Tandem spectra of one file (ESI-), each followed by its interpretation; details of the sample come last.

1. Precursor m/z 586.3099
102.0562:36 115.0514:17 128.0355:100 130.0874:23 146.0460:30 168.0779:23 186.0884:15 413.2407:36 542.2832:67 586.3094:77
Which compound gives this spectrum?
Ion C26H44N5O10-, likely [M-H]- of C26H45N5O10; structure open. Class: Carboxylic acids and derivatives. CE 27.5.
Peak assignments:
- 586.3094 precursor
- 542.2832 C24H40N5O9- (C2H4O lost)
- 186.0884 C7H12N3O3-
- 168.0779 C7H10N3O2-
- 146.0460 C5H8NO4-
- 130.0874 C6H12NO2-
- 128.0355 C5H6NO3-
- 115.0514 C4H7N2O2-
- 102.0562 C4H8NO2-

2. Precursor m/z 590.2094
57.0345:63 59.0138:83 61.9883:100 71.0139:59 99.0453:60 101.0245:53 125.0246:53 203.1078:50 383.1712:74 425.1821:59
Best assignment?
The ion is C25H36NO15-. CE 27.5.
Peak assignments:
- 425.1821 C21H29O9-
- 383.1712 C19H27O8-
- 203.1078 C13H15O2-
- 125.0246 C6H5O3-
- 101.0245 C4H5O3-
- 99.0453 C5H7O2-
- 71.0139 C3H3O2-
- 59.0138 C2H3O2-
- 57.0345 C3H5O-

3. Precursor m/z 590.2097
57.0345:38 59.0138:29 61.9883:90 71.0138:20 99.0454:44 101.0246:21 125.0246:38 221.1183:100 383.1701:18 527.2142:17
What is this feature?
The ion is C25H36NO15-. CE 27.5.
Peak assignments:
- 221.1183 C13H17O3-
- 125.0246 C6H5O3-
- 101.0246 C4H5O3-
- 99.0454 C5H7O2-
- 71.0138 C3H3O2-
- 59.0138 C2H3O2-
- 57.0345 C3H5O-

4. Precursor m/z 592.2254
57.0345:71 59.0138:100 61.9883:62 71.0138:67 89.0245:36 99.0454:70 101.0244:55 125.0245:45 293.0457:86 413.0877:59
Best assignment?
Ion formula probably C25H38NO15-. CE 27.5.
Peak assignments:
- 293.0457 C17H9O5-
- 125.0245 C6H5O3-
- 101.0244 C4H5O3-
- 99.0454 C5H7O2-
- 89.0245 C3H5O3-
- 71.0138 C3H3O2-
- 59.0138 C2H3O2-
- 57.0345 C3H5O-

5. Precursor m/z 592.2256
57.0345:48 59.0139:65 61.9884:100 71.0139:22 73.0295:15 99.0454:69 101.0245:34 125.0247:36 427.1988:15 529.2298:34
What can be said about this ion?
The ion is C25H38NO15-. CE 27.5.
Peak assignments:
- 427.1988 C21H31O9-
- 125.0247 C6H5O3-
- 101.0245 C4H5O3-
- 99.0454 C5H7O2-
- 73.0295 C3H5O2-
- 71.0139 C3H3O2-
- 59.0139 C2H3O2-
- 57.0345 C3H5O-

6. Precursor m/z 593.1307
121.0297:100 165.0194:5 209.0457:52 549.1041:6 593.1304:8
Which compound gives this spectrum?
Ion C30H25O13-, likely [M-H]- of C30H26O13; structure open. CE 27.5.
Ranked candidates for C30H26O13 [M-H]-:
- O=C(O)c1ccc(C(=O)OCCOC(=O)c2ccc(C(=O)OCCOC(=O)c3ccc(C(=O)OCCO)cc3)cc2)cc1, p=0.29
- something else, p=0.71
Peak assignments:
- 593.1304 precursor
- 549.1041 C28H21O12- (C2H4O lost)
- 209.0457 C10H9O5-
- 165.0194 C8H5O4-
- 121.0297 C7H5O2-

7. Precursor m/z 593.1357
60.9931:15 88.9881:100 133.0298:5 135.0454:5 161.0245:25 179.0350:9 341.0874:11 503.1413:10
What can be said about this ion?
Not annotated. CE 27.5.

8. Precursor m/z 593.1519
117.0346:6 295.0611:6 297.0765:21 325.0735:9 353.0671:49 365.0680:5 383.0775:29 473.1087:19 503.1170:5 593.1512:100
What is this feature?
Neutral formula C27H30O15 ([M-H]-); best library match Vicenin 2, SMILES O=c1cc(-c2ccc(O)cc2)oc2c(C3OC(CO)C(O)C(O)C3O)c(O)c(C3OC(CO)C(O)C(O)C3O)c(O)c12. No standard was run, so an isomer is possible. Compound class: Flavonoids. CE 27.5.
Peak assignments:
- 593.1512 precursor
- 473.1087 C23H21O11-
- 383.0775 C20H15O8-
- 365.0680 C20H13O7-
- 353.0671 C19H13O7-
- 325.0735 C18H13O6-
- 295.0611 C17H11O5-
- 117.0346 C8H5O-

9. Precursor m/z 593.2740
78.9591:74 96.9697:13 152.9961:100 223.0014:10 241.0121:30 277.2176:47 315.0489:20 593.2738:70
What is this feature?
[M-H]- of LPI 18:3, C27H47O12P (rule-based lipid annotation). CE 27.5.
Peak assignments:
- 593.2738 precursor
- 315.0489 C9H16O10P-
- 277.2176 C18H29O2-
- 241.0121 C6H10O8P-
- 223.0014 C6H8O7P-
- 152.9961 C3H6O5P-
- 96.9697 H2O4P-
- 78.9591 O3P-

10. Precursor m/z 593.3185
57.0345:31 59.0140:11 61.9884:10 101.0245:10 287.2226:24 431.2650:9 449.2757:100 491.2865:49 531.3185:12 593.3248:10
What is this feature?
Ion C28H49O13-, likely [M-H]- of C28H50O13; structure open. CE 27.5.
Peak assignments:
- 593.3248 precursor
- 531.3185 C27H47O10- (CH2O3 lost)
- 491.2865 C24H43O10-
- 449.2757 C22H41O9-
- 431.2650 C22H39O8-
- 287.2226 C16H31O4-
- 101.0245 C4H5O3-
- 59.0140 C2H3O2-
- 57.0345 C3H5O-

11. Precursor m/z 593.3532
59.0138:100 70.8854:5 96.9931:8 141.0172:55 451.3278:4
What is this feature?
No confident match or formula. CE 27.5.

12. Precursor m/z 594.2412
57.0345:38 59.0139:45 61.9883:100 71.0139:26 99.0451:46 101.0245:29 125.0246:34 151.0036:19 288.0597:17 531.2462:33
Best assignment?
Precursor ion composition C25H40NO15-; no structure assigned. CE 27.5.
Peak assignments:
- 125.0246 C6H5O3-
- 101.0245 C4H5O3-
- 99.0451 C5H7O2-
- 71.0139 C3H3O2-
- 59.0139 C2H3O2-
- 57.0345 C3H5O-

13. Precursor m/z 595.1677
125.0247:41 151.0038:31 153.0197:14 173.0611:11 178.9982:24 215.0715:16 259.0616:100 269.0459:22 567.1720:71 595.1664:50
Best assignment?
Ion C27H31O15-, likely [M-H]- of C27H32O15; structure open. Class: Flavonoids. CE 27.5.
Ranked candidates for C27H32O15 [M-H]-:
- CC1OC(OC2C(Oc3cc(O)c4c(c3)OC(c3ccc(O)cc3)C(O)C4=O)OC(CO)C(O)C2O)C(O)C(O)C1O, p=0.07
- CC1OC(OCC2OC(Oc3cc(O)cc4c3C(=O)C(O)(Cc3ccc(O)cc3)O4)C(O)C(O)C2O)C(O)C(O)C1O, p=0.04
- something else, p=0.89
Peak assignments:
- 595.1664 precursor
- 567.1720 C26H31O14- (CO lost)
- 269.0459 C15H9O5-
- 259.0616 C14H11O5-
- 215.0715 C13H11O3-
- 173.0611 C11H9O2-
- 153.0197 C7H5O4-
- 125.0247 C6H5O3-

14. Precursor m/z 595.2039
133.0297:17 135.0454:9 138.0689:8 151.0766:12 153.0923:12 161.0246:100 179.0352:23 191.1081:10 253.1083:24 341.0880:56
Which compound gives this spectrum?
The ion is C28H35O14-. CE 27.5.
Peak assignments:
- 341.0880 C15H17O9-
- 253.1083 C13H17O5-
- 191.1081 C12H15O2-
- 179.0352 C9H7O4-
- 161.0246 C9H5O3-
- 153.0923 C9H13O2-
- 151.0766 C9H11O2-
- 135.0454 C8H7O2-
- 133.0297 C8H5O2-

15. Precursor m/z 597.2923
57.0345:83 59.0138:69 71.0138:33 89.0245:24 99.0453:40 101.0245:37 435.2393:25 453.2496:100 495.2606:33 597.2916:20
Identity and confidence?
The ion is C30H45O12-. CE 27.5.
Peak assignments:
- 597.2916 precursor
- 495.2606 C26H39O9-
- 453.2496 C24H37O8-
- 435.2393 C24H35O7-
- 101.0245 C4H5O3-
- 99.0453 C5H7O2-
- 89.0245 C3H5O3-
- 71.0138 C3H3O2-
- 59.0138 C2H3O2-
- 57.0345 C3H5O-

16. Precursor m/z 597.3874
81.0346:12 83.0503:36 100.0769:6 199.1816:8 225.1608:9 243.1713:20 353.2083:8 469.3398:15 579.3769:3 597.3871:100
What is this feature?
The ion is C30H53N4O8-. Class: Fatty Acyls. CE 27.5.
Peak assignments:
- 597.3871 precursor
- 579.3769 C30H51N4O7- (H2O lost)
- 469.3398 C24H45N4O5-
- 353.2083 C18H29N2O5-
- 243.1713 C12H23N2O3-
- 225.1608 C12H21N2O2-
- 199.1816 C11H23N2O-
- 100.0769 C5H10NO-
- 83.0503 C5H7O-
- 81.0346 C5H5O-

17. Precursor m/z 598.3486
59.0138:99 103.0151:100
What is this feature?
Unassigned. CE 27.5.

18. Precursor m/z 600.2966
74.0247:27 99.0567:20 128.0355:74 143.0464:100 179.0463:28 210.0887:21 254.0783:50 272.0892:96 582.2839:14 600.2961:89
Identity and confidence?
Ion C28H46N3O9S-, likely [M-H]- of C28H47N3O9S; structure open. Class: Carboxylic acids and derivatives. CE 27.5.
Peak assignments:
- 600.2961 precursor
- 272.0892 C10H14N3O6-
- 254.0783 C10H12N3O5-
- 210.0887 C9H12N3O3-
- 179.0463 C8H7N2O3-
- 143.0464 C5H7N2O3-
- 128.0355 C5H6NO3-
- 99.0567 C4H7N2O-
- 74.0247 C2H4NO2-

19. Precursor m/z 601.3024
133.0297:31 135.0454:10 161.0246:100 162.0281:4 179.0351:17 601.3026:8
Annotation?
Ion C33H45O10-, likely [M-H]- of C33H46O10; structure open. CE 27.5.
Peak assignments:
- 601.3026 precursor
- 179.0351 C9H7O4-
- 161.0246 C9H5O3-
- 135.0454 C8H7O2-
- 133.0297 C8H5O2-

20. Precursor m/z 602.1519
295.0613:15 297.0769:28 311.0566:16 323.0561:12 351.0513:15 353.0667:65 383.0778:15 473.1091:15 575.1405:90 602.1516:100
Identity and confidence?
Formula C28H29NO14 ([M-H]-), rings plus double bonds: 15. No structure assigned. CE 27.5.
Peak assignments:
- 602.1516 precursor
- 575.1405 C27H27O14- (HCN lost)
- 473.1091 C23H21O11-
- 383.0778 C20H15O8-
- 353.0667 C19H13O7-
- 351.0513 C19H11O7-
- 323.0561 C18H11O6-
- 311.0566 C17H11O6-
- 297.0769 C17H13O5-
- 295.0613 C17H11O5-

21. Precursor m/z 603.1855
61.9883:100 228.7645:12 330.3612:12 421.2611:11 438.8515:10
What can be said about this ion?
Unknown. CE 27.5.

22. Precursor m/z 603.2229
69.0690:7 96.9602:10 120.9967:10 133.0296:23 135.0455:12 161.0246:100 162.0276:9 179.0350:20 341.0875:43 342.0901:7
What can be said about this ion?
Not annotated. CE 27.5.

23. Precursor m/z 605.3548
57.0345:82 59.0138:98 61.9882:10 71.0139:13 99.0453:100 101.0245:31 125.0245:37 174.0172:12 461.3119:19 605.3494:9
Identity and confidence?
Ion formula probably C30H53O12-. CE 27.5.
Peak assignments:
- 605.3494 precursor
- 461.3119 C24H45O8-
- 174.0172 C6H6O6-•
- 125.0245 C6H5O3-
- 101.0245 C4H5O3-
- 99.0453 C5H7O2-
- 71.0139 C3H3O2-
- 59.0138 C2H3O2-
- 57.0345 C3H5O-

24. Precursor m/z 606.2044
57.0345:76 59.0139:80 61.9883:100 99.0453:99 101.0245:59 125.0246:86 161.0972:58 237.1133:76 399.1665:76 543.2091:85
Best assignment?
Level 4: C25H36NO16-. CE 27.5.
Peak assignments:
- 399.1665 C19H27O9-
- 237.1133 C13H17O4-
- 161.0972 C11H13O-
- 125.0246 C6H5O3-
- 101.0245 C4H5O3-
- 99.0453 C5H7O2-
- 59.0139 C2H3O2-
- 57.0345 C3H5O-

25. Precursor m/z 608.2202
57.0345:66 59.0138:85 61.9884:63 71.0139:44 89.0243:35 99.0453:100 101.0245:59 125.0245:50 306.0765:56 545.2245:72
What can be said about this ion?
The ion is C25H38NO16-. CE 27.5.
Peak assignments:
- 125.0245 C6H5O3-
- 101.0245 C4H5O3-
- 99.0453 C5H7O2-
- 89.0243 C3H5O3-
- 71.0139 C3H3O2-
- 59.0138 C2H3O2-
- 57.0345 C3H5O-

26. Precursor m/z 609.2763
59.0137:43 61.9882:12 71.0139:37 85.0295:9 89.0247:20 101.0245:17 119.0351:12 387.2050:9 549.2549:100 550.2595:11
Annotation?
The ion is C27H45O15-. CE 27.5.
Peak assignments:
- 549.2549 C25H41O13- (C2H4O2 lost)
- 119.0351 C4H7O4-
- 101.0245 C4H5O3-
- 89.0247 C3H5O3-
- 85.0295 C4H5O2-
- 71.0139 C3H3O2-
- 59.0137 C2H3O2-

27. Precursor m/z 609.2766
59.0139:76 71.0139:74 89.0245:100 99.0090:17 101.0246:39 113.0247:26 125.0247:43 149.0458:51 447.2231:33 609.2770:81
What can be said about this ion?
The ion is C27H45O15-. CE 27.5.
Peak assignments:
- 609.2770 precursor
- 149.0458 C5H9O5-
- 125.0247 C6H5O3-
- 113.0247 C5H5O3-
- 101.0246 C4H5O3-
- 99.0090 C4H3O3-
- 89.0245 C3H5O3-
- 71.0139 C3H3O2-
- 59.0139 C2H3O2-

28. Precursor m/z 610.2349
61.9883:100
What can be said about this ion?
Precursor ion composition C25H40NO16-; no structure assigned. CE 27.5.

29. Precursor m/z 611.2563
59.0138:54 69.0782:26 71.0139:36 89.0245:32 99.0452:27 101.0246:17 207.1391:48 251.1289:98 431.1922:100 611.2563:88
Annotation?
The ion is C26H43O16-. CE 27.5.
Peak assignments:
- 611.2563 precursor
- 431.1922 C20H31O10-
- 251.1289 C14H19O4-
- 207.1391 C13H19O2-
- 101.0246 C4H5O3-
- 99.0452 C5H7O2-
- 89.0245 C3H5O3-
- 71.0139 C3H3O2-
- 59.0138 C2H3O2-

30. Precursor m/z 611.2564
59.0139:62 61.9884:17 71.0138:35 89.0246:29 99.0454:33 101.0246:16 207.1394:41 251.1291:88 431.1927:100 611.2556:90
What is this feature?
The ion is C26H43O16-. CE 27.5.
Peak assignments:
- 611.2556 precursor
- 431.1927 C20H31O10-
- 251.1291 C14H19O4-
- 207.1394 C13H19O2-
- 101.0246 C4H5O3-
- 99.0454 C5H7O2-
- 89.0246 C3H5O3-
- 71.0138 C3H3O2-
- 59.0139 C2H3O2-

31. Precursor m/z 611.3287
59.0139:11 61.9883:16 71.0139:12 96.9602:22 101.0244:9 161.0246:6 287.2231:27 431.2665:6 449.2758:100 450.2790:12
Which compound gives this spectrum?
The ion is C28H51O14-. CE 27.5.
Peak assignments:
- 449.2758 C22H41O9-
- 431.2665 C22H39O8-
- 287.2231 C16H31O4-
- 161.0246 C9H5O3-
- 101.0244 C4H5O3-
- 71.0139 C3H3O2-
- 59.0139 C2H3O2-

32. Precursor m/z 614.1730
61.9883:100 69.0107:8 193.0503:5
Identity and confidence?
Unknown. CE 27.5.

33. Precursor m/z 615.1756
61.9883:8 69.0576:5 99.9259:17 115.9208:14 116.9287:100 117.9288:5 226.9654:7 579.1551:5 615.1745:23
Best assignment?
Unassigned. CE 27.5.

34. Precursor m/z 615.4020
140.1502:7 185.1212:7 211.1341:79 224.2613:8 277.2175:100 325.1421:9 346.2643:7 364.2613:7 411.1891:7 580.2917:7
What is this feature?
Not annotated. CE 27.5.

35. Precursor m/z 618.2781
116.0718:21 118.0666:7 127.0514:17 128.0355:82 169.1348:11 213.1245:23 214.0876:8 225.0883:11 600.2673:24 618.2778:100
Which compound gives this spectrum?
C29H39F2N7O4P- fits the precursor and fragments; [M-H]- of C29H40F2N7O4P. Structure not assigned. CE 27.5.
Peak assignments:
- 618.2778 precursor
- 600.2673 C29H37F2N7O3P- (H2O lost)
- 118.0666 C8H8N-

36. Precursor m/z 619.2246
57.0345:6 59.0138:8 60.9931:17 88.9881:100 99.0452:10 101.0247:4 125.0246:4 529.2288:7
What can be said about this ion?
Ion formula probably C27H39O16-. CE 27.5.
Peak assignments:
- 529.2288 C25H37O12- (C2H2O4 lost)
- 125.0246 C6H5O3-
- 101.0247 C4H5O3-
- 99.0452 C5H7O2-
- 88.9881 C2HO4-
- 60.9931 CHO3-
- 59.0138 C2H3O2-
- 57.0345 C3H5O-

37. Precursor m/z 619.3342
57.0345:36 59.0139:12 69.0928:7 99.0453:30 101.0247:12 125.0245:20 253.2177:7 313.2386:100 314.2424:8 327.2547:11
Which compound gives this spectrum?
The ion is C30H51O13-. CE 27.5.
Peak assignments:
- 327.2547 C19H35O4-
- 313.2386 C18H33O4-
- 253.2177 C16H29O2-
- 125.0245 C6H5O3-
- 101.0247 C4H5O3-
- 99.0453 C5H7O2-
- 59.0139 C2H3O2-
- 57.0345 C3H5O-

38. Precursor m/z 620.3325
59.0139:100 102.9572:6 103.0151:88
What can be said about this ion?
No annotation. CE 27.5.
